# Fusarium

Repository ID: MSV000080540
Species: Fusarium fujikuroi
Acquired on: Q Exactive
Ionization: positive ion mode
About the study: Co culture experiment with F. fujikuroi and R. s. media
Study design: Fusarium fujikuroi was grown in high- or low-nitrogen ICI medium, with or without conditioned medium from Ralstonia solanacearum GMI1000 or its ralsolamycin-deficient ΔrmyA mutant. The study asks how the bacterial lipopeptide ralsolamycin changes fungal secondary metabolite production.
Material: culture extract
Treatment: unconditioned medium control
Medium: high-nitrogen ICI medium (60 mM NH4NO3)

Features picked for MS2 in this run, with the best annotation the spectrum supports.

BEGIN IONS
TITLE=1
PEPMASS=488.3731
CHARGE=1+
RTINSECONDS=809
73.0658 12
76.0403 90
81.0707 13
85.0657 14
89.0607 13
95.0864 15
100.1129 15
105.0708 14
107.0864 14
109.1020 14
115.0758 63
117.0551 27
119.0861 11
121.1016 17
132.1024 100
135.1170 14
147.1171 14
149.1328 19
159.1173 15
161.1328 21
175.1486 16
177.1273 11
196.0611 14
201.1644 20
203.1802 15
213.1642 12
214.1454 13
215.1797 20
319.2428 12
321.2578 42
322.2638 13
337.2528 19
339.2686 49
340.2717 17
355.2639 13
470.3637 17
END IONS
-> Ion formula C30H50NO4+; adduct and structure open. Confidence 1.00.
Peaks: 73.0658 = C4H9O+ | 76.0403 = C2H6NO2+ | 81.0707 = C6H9+ | 85.0657 = C5H9O+ | 95.0864 = C7H11+ | 100.1129 = C6H14N+ | 105.0708 = C8H9+ | 107.0864 = C8H11+ | 109.1020 = C8H13+ | 115.0758 = C6H11O2+ | 117.0551 = C5H9O3+ | 119.0861 = C9H11+ | 121.1016 = C9H13+ | 132.1024 = C6H14NO2+ | 135.1170 = C10H15+ | 147.1171 = C11H15+ | 149.1328 = C11H17+ | 159.1173 = C12H15+ | 161.1328 = C12H17+ | 175.1486 = C13H19+ | 177.1273 = C12H17O+ | 196.0611 = C9H10NO4+ | 201.1644 = C15H21+ | 203.1802 = C15H23+ | 213.1642 = C16H21+ | 214.1454 = C11H20NO3+ | 215.1797 = C16H23+ | 339.2686 = C24H35O+ | 355.2639 = C24H35O2+ | 470.3637 = C30H48NO3+

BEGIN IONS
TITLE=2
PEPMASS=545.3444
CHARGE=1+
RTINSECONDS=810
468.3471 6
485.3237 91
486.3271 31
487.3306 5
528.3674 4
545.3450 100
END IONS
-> Likely formula C30H50O7 ([M+Na]+, ion C30H50NaO7+). Confidence 0.95.
Peaks: 485.3237 = C28H46NaO5+ | 545.3450 = precursor

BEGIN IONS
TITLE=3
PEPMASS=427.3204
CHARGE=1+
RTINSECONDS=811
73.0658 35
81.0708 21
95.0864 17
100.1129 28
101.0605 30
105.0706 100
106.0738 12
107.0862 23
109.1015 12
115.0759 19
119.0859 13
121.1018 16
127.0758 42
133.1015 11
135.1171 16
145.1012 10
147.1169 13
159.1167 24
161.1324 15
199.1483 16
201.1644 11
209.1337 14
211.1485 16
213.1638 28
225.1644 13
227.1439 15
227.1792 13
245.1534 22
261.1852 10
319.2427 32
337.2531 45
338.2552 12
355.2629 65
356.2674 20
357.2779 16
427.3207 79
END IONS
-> Ion formula C28H43O3+; adduct and structure open. Confidence 0.99.
Peaks: 73.0658 = C4H9O+ | 81.0708 = C6H9+ | 95.0864 = C7H11+ | 101.0605 = C5H9O2+ | 105.0706 = C8H9+ | 107.0862 = C8H11+ | 109.1015 = C8H13+ | 115.0759 = C6H11O2+ | 119.0859 = C9H11+ | 121.1018 = C9H13+ | 127.0758 = C7H11O2+ | 133.1015 = C10H13+ | 135.1171 = C10H15+ | 145.1012 = C11H13+ | 147.1169 = C11H15+ | 159.1167 = C12H15+ | 161.1324 = C12H17+ | 199.1483 = C15H19+ | 201.1644 = C15H21+ | 209.1337 = C16H17+ | 211.1485 = C16H19+ | 213.1638 = C16H21+ | 225.1644 = C17H21+ | 227.1439 = C16H19O+ | 227.1792 = C17H23+ | 245.1534 = C16H21O2+ | 261.1852 = C17H25O2+ | 337.2531 = C24H33O+ | 355.2629 = C24H35O2+ | 427.3207 = precursor

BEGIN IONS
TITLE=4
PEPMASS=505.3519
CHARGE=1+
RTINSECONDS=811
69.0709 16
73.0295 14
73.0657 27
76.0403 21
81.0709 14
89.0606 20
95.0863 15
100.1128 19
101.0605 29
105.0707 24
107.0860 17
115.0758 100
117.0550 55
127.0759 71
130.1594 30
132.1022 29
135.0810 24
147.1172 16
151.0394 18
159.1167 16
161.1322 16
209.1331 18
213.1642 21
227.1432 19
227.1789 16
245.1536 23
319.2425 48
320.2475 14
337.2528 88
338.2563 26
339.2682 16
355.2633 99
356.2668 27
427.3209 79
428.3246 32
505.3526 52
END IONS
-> Ion formula C30H49O6+; adduct and structure open. Confidence 0.98.
Peaks: 69.0709 = C5H9+ | 73.0295 = C3H5O2+ | 73.0657 = C4H9O+ | 81.0709 = C6H9+ | 95.0863 = C7H11+ | 101.0605 = C5H9O2+ | 105.0707 = C8H9+ | 107.0860 = C8H11+ | 115.0758 = C6H11O2+ | 117.0550 = C5H9O3+ | 127.0759 = C7H11O2+ | 135.0810 = C9H11O+ | 147.1172 = C11H15+ | 151.0394 = C8H7O3+ | 159.1167 = C12H15+ | 161.1322 = C12H17+ | 209.1331 = C16H17+ | 213.1642 = C16H21+ | 227.1432 = C16H19O+ | 245.1536 = C16H21O2+ | 339.2682 = C24H35O+ | 355.2633 = C24H35O2+ | 427.3209 = C28H43O3+ | 505.3526 = precursor

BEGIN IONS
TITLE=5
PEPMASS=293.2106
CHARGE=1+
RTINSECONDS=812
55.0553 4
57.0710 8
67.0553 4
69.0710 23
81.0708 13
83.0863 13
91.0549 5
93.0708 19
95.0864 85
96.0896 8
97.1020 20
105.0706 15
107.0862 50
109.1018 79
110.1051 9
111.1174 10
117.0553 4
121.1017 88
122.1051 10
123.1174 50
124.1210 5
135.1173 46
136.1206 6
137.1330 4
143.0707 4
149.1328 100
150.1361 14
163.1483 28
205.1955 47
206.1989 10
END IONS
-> Ion formula C18H29O3+; adduct and structure open. Confidence 1.00.
Peaks: 55.0553 = C4H7+ | 57.0710 = C4H9+ | 67.0553 = C5H7+ | 69.0710 = C5H9+ | 81.0708 = C6H9+ | 83.0863 = C6H11+ | 91.0549 = C7H7+ | 93.0708 = C7H9+ | 95.0864 = C7H11+ | 97.1020 = C7H13+ | 105.0706 = C8H9+ | 107.0862 = C8H11+ | 109.1018 = C8H13+ | 111.1174 = C8H15+ | 117.0553 = C5H9O3+ | 121.1017 = C9H13+ | 123.1174 = C9H15+ | 135.1173 = C10H15+ | 137.1330 = C10H17+ | 149.1328 = C11H17+ | 163.1483 = C12H19+ | 205.1955 = C15H25+

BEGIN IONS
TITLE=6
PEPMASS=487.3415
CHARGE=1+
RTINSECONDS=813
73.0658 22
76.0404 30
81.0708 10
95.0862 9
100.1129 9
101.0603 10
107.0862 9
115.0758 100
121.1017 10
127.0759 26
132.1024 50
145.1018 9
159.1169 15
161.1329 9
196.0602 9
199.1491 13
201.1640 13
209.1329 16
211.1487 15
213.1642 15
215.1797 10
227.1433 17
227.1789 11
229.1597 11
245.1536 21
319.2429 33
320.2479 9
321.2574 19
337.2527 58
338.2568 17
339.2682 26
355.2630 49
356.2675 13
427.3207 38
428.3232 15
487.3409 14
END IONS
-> Ion formula C30H47O5+; adduct and structure open. Confidence 0.99.
Peaks: 73.0658 = C4H9O+ | 81.0708 = C6H9+ | 95.0862 = C7H11+ | 101.0603 = C5H9O2+ | 107.0862 = C8H11+ | 115.0758 = C6H11O2+ | 121.1017 = C9H13+ | 127.0759 = C7H11O2+ | 145.1018 = C11H13+ | 159.1169 = C12H15+ | 161.1329 = C12H17+ | 199.1491 = C15H19+ | 201.1640 = C15H21+ | 209.1329 = C16H17+ | 211.1487 = C16H19+ | 213.1642 = C16H21+ | 215.1797 = C16H23+ | 227.1433 = C16H19O+ | 229.1597 = C16H21O+ | 245.1536 = C16H21O2+ | 321.2574 = C24H33+ | 337.2527 = C24H33O+ | 339.2682 = C24H35O+ | 355.2630 = C24H35O2+ | 427.3207 = C28H43O3+ | 487.3409 = precursor

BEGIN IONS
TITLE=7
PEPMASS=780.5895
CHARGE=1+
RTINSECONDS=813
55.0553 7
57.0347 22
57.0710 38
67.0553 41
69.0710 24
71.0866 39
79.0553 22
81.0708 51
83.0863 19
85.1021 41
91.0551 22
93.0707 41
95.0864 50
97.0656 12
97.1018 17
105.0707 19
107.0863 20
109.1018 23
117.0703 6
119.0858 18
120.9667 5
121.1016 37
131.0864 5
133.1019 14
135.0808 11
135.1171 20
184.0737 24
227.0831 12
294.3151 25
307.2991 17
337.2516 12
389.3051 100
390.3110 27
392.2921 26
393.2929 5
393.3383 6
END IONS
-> Ion formula C45H83NO7P+; adduct and structure open. Confidence 0.96.
Peaks: 55.0553 = C4H7+ | 57.0710 = C4H9+ | 67.0553 = C5H7+ | 69.0710 = C5H9+ | 71.0866 = C5H11+ | 79.0553 = C6H7+ | 81.0708 = C6H9+ | 83.0863 = C6H11+ | 85.1021 = C6H13+ | 91.0551 = C7H7+ | 93.0707 = C7H9+ | 95.0864 = C7H11+ | 97.0656 = C6H9O+ | 97.1018 = C7H13+ | 105.0707 = C8H9+ | 107.0863 = C8H11+ | 109.1018 = C8H13+ | 117.0703 = C9H9+ | 119.0858 = C9H11+ | 121.1016 = C9H13+ | 131.0864 = C10H11+ | 133.1019 = C10H13+ | 135.0808 = C9H11O+ | 135.1171 = C10H15+ | 184.0737 = C5H15NO4P+ | 227.0831 = C11H16O3P+ | 294.3151 = C20H40N+ | 307.2991 = C21H39O+ | 337.2516 = C17H38O4P+ | 389.3051 = C25H41O3+ | 392.2921 = C20H43NO4P+ | 393.3383 = C25H45O3+

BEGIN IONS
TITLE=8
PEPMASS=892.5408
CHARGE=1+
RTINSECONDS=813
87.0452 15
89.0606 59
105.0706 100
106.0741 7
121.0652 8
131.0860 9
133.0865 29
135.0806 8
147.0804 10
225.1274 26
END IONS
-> Likely formula C48H74O14 ([M+NH4]+, ion C48H78NO14+). Class: Benzene and substituted derivatives. Confidence 0.95.
Peaks: 87.0452 = C4H7O2+ | 105.0706 = C8H9+ | 121.0652 = C8H9O+ | 131.0860 = C10H11+ | 135.0806 = C9H11O+ | 147.0804 = C10H11O+ | 225.1274 = C16H17O+
Ranked candidates for C48H74O14 [M+NH4]+: CC(c1ccccc1)c1ccc(OCCOCCOCCOCCOCCOCCOCCOCCOCCOCCOCCOCCOCCO)c(C(C)c2ccccc2)c1, p=30% | other, p=70%

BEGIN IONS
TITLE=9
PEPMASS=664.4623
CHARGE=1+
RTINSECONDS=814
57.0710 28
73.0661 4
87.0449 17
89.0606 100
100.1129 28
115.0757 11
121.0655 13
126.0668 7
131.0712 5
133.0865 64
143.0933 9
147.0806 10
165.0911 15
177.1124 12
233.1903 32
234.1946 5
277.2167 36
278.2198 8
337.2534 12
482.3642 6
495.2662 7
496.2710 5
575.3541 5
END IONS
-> Ion formula C34H66NO11+; adduct and structure open. Confidence 1.00.
Peaks: 57.0710 = C4H9+ | 87.0449 = C4H7O2+ | 89.0606 = C4H9O2+ | 115.0757 = C6H11O2+ | 121.0655 = C8H9O+ | 131.0712 = C6H11O3+ | 133.0865 = C6H13O3+ | 147.0806 = C10H11O+ | 165.0911 = C10H13O2+ | 177.1124 = C8H17O4+ | 233.1903 = C16H25O+ | 277.2167 = C18H29O2+ | 337.2534 = C24H33O+

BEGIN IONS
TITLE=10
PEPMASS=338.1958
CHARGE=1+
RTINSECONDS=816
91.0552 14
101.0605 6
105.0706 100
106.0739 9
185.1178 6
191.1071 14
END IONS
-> Likely formula C18H24O5 ([M+NH4]+, ion C18H28NO5+). Confidence 0.96.
Peaks: 91.0552 = C7H7+ | 101.0605 = C5H9O2+ | 105.0706 = C8H9+ | 185.1178 = C10H17O3+ | 191.1071 = C12H15O2+

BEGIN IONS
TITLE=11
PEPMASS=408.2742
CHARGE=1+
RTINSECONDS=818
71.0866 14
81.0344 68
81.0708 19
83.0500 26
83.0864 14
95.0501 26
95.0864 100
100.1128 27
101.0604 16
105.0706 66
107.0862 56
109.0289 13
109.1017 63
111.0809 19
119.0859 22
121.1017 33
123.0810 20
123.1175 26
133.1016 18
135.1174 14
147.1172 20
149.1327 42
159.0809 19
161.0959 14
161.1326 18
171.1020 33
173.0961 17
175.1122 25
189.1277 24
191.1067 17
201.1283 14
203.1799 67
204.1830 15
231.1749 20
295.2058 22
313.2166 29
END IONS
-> Ion formula C23H38NO5+; adduct and structure open. Confidence 1.00.
Peaks: 71.0866 = C5H11+ | 81.0344 = C5H5O+ | 81.0708 = C6H9+ | 83.0500 = C5H7O+ | 83.0864 = C6H11+ | 95.0501 = C6H7O+ | 95.0864 = C7H11+ | 101.0604 = C5H9O2+ | 105.0706 = C8H9+ | 107.0862 = C8H11+ | 109.0289 = C6H5O2+ | 109.1017 = C8H13+ | 111.0809 = C7H11O+ | 119.0859 = C9H11+ | 121.1017 = C9H13+ | 123.0810 = C8H11O+ | 123.1175 = C9H15+ | 133.1016 = C10H13+ | 135.1174 = C10H15+ | 147.1172 = C11H15+ | 149.1327 = C11H17+ | 159.0809 = C11H11O+ | 161.0959 = C11H13O+ | 161.1326 = C12H17+ | 171.1020 = C9H15O3+ | 173.0961 = C12H13O+ | 175.1122 = C12H15O+ | 189.1277 = C13H17O+ | 191.1067 = C12H15O2+ | 201.1283 = C14H17O+ | 203.1799 = C15H23+ | 231.1749 = C16H23O+ | 295.2058 = C21H27O+ | 313.2166 = C21H29O2+

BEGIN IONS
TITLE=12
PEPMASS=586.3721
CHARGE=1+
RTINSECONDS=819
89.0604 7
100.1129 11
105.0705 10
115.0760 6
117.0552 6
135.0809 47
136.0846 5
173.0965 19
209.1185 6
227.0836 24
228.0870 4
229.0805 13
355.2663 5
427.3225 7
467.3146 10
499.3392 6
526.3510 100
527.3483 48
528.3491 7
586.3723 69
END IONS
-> Ion formula C32H53NNaO7+; adduct and structure open. This ion alone may not settle the call. Confidence 0.90.
Peaks: 100.1129 = C6H14N+ | 105.0705 = C8H9+ | 115.0760 = C6H11O2+ | 117.0552 = C5H9O3+ | 135.0809 = C9H11O+ | 173.0965 = C12H13O+ | 209.1185 = C12H17O3+ | 355.2663 = C24H35O2+ | 427.3225 = C28H43O3+ | 467.3146 = C28H44NaO4+ | 499.3392 = C29H48NaO5+ | 526.3510 = C30H49NNaO5+ | 586.3723 = precursor
